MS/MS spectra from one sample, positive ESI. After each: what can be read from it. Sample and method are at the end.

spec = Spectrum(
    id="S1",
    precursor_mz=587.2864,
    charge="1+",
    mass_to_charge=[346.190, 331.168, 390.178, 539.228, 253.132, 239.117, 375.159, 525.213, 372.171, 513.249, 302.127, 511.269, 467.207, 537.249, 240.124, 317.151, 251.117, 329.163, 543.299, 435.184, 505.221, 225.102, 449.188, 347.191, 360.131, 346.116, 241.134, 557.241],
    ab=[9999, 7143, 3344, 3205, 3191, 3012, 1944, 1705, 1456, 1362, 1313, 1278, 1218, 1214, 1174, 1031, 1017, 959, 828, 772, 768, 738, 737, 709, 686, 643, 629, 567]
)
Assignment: C33H39N4O6+; most likely C33H38N4O6 as [M+H]+. No structure assigned. Likely class: Tetrapyrroles and derivatives. Retention time: 241 s.
Ranked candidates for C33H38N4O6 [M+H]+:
CCC1=C(C)C(=Cc2[nH]c(C=C3N=C(C=C4NC(=O)C(C)=C4CC)C(C)=C3CCC(=O)O)c(CCC(=O)O)c2C)NC1=O: 0.07
CCC1=C(C)C(=O)NC1=CC1=NC(=Cc2[nH]c(C=C3NC(=O)C(C)=C3CC)c(C)c2CCC(=O)O)C(CCC(=O)O)=C1C: 0.05
none of these: 0.88

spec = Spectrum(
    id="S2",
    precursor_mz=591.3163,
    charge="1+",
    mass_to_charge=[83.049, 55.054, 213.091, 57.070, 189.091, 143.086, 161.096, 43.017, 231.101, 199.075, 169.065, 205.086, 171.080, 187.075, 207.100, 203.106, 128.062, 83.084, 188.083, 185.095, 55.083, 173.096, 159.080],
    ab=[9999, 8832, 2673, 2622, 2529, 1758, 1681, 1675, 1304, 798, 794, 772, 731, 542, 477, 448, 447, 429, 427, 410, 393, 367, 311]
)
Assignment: Ion formula C32H47O10+; adduct and structure open. Retention time: 256 s.

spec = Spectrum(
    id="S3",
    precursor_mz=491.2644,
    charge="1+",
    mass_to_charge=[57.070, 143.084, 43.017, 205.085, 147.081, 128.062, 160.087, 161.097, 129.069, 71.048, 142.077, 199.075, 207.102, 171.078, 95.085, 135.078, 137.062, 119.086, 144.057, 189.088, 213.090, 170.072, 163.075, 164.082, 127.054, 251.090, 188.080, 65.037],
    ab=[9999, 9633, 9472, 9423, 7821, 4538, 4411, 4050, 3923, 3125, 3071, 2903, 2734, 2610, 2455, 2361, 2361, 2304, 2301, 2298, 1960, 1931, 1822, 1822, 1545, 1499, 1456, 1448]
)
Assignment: Ion formula C27H39O8+; adduct and structure open. Retention time: 259 s.

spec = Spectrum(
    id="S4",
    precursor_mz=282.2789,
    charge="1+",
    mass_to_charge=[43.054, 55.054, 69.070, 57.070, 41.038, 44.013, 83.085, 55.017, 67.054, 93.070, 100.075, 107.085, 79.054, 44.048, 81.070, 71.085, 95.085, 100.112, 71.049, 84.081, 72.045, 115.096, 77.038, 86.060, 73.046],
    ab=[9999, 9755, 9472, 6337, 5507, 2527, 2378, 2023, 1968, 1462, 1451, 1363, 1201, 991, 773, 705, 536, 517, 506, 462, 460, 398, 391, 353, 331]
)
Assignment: C18H36NO+; most likely C18H35NO as [M+H]+. No structure assigned. Retention time: 268 s.

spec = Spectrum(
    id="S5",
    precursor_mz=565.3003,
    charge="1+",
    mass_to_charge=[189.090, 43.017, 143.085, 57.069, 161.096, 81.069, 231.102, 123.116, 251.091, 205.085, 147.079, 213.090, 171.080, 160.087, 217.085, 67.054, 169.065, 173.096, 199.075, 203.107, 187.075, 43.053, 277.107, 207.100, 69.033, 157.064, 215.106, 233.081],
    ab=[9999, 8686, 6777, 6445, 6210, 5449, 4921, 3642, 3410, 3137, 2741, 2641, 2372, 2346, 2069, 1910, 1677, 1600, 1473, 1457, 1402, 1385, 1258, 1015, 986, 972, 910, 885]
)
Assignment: Ion formula C30H45O10+; adduct and structure open. Retention time: 270 s.

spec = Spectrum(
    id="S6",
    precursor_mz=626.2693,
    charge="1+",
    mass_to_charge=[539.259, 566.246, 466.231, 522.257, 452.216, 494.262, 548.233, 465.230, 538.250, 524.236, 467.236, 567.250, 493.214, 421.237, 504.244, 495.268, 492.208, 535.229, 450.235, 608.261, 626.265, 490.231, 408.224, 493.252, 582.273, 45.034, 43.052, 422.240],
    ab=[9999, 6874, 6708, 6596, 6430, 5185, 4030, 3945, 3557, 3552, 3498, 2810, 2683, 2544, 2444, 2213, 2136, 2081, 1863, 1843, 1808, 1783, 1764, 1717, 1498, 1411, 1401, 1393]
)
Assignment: Best formula C31H34F3N7O4 as [M+H]+; not identified further. Retention time: 277 s.

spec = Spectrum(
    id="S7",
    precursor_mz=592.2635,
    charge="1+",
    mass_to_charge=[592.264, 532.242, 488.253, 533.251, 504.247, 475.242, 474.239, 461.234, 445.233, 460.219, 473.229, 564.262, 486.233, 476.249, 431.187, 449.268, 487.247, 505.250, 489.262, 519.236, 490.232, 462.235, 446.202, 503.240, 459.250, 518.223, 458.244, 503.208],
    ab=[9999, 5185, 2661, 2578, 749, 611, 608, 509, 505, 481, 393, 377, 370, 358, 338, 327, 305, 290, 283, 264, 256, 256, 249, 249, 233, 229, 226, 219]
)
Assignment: No annotation. Retention time: 292 s.

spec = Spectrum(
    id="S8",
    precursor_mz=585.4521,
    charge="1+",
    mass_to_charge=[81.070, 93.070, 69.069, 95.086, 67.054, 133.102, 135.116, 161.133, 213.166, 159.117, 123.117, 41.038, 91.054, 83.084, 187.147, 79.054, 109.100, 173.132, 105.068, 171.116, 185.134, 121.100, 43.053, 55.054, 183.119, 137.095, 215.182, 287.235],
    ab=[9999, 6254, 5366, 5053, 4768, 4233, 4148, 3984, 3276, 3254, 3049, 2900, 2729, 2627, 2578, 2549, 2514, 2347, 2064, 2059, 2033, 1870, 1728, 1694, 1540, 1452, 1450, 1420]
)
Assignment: Ion formula probably C37H61O5+. Retention time: 302 s.

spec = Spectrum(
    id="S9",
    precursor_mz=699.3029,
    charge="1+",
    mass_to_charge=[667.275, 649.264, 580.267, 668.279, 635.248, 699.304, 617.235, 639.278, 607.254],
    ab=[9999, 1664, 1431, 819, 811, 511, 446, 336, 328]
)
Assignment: C38H43N4O9+; most likely C38H42N4O9 as [M+H]+. No structure assigned. Likely class: Tetrapyrroles and derivatives. Retention time: 309 s.
Ranked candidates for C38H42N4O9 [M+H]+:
COC(=O)CCC1=C(CC(=O)OC)c2cc3[nH]c(cc4nc(cc5[nH]c(cc1n2)c(CCC(=O)OC)c5CC(=O)OC)C(C)(C)C4=O)c(C)c3C: 0.11
COC(=O)CCC1=C(CC(=O)OC)c2cc3[nH]c(cc4nc(cc5[nH]c(cc1n2)c(CCC(=O)OC)c5CC(=O)OC)C(=O)C4(C)C)c(C)c3C: 0.07
none of these: 0.82

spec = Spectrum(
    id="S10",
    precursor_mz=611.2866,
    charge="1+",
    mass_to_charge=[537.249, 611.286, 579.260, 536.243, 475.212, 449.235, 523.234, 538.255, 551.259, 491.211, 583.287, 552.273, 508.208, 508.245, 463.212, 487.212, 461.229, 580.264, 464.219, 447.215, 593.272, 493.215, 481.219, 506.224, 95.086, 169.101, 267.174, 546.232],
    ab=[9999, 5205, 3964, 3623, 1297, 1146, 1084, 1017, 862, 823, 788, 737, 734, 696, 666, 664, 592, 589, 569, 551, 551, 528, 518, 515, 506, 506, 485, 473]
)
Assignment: C35H39N4O6+; most likely C35H38N4O6 as [M+H]+. No structure assigned. Likely class: Tetrapyrroles and derivatives. Retention time: 313 s.

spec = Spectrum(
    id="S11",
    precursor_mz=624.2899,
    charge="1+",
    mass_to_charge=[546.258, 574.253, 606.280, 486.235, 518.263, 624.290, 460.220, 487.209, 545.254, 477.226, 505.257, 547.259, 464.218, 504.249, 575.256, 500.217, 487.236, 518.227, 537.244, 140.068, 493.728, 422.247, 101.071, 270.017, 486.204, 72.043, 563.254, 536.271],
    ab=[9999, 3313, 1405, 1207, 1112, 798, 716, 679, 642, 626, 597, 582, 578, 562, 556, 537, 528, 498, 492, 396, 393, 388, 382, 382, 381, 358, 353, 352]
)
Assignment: Level 4: C32H36F3N7O3 | [M+H]+. Retention time: 336 s.

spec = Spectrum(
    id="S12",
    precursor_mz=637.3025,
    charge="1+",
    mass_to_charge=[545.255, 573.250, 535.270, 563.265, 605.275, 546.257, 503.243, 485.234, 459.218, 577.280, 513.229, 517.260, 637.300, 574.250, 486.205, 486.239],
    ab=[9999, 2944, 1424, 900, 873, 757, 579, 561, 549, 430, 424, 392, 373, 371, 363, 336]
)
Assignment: C37H41N4O6+; most likely C37H40N4O6 as [M+H]+. No structure assigned. Likely class: Tetrapyrroles and derivatives. Retention time: 354 s.
Ranked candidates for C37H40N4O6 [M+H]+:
C=Cc1c(C)c2cc3nc(c(CC(=O)OC)c4nc(cc5[nH]c(cc1[nH]2)c(C)c5CC)C(C)=C4C(=O)OC)C(=CCC(=O)OC)C3C: 0.26
C=Cc1c(C)c2cc3nc(c(CCC(=O)OC)c4nc(cc5[nH]c(cc1[nH]2)c(C)c5CC)C(C)=C4C(=O)OC)C(CCC(=O)O)=C3C: 0.03
none of these: 0.71

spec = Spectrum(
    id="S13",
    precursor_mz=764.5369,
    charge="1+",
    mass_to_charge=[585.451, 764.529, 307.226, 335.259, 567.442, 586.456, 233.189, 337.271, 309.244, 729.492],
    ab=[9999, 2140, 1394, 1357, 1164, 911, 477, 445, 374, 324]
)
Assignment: Not annotated. Retention time: 363 s.

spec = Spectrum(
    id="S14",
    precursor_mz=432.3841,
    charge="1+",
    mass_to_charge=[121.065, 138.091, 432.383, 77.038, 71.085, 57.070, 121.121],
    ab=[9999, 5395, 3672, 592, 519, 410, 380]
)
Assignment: [M+H]+ of C28H49NO2; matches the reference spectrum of C(CCCCCCCC)CCCCCCCCCCC(=O)NCCc1ccc(O)cc1. Chain, branch and double-bond positions are not determined. Compound class: Benzenoids > Phenols. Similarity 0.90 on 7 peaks. Retention time: 367 s.

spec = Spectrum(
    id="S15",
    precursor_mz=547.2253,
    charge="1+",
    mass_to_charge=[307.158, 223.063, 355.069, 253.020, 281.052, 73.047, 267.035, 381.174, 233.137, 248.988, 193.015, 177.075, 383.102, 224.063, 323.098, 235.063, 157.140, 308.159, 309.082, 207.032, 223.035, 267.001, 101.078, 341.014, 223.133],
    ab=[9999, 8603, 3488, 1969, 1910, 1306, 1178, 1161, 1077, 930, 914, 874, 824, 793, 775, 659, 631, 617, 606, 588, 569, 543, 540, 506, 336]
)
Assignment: No confident match or formula. Retention time: 371 s.

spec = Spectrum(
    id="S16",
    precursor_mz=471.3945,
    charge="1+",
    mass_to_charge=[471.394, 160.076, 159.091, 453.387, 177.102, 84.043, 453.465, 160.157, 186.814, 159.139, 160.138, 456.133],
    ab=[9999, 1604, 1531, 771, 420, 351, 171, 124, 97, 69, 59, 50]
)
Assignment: N-arachinoyl-5-hydroxytryptamide, CCCCCCCCCCCCCCCCCCCC(=O)NCCc1c[nH]c2ccc(O)cc12 or a close isomer (C30H50N2O2, [M+H]+). Likely class: Indoles and derivatives. Retention time: 394 s.
Ranked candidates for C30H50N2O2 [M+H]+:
N-arachinoyl-5-hydroxytryptamide, CCCCCCCCCCCCCCCCCCCC(=O)NCCc1c[nH]c2ccc(O)cc12: 0.91
none of these: 0.09

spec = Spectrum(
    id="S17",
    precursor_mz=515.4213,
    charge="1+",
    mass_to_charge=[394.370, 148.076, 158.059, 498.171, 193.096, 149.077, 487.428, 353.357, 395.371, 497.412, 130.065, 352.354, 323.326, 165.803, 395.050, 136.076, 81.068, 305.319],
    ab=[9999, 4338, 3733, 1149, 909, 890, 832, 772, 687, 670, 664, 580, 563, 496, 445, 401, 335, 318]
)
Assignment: C32H55N2O3+; most likely C32H54N2O3 as [M+H]+. No structure assigned. Retention time: 413 s.

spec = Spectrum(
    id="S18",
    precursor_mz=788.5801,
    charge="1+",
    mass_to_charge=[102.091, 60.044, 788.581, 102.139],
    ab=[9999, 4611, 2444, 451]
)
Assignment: No annotation. Retention time: 583 s.

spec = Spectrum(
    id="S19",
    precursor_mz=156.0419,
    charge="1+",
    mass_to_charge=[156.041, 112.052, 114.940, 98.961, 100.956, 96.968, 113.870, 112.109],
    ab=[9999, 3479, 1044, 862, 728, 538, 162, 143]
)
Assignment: C3H11NO4P+; most likely C3H10NO4P as [M+H]+. No structure assigned. Retention time: 591 s.
Ranked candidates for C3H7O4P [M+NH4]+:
Fosfomycin, CC1OC1P(=O)(O)O: 0.10
none of these: 0.90

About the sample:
Organism or sample type: Thapsia garganica
Preparation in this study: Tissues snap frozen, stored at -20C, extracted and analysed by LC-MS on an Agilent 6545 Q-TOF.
Project: Thapsia Chemical Defense
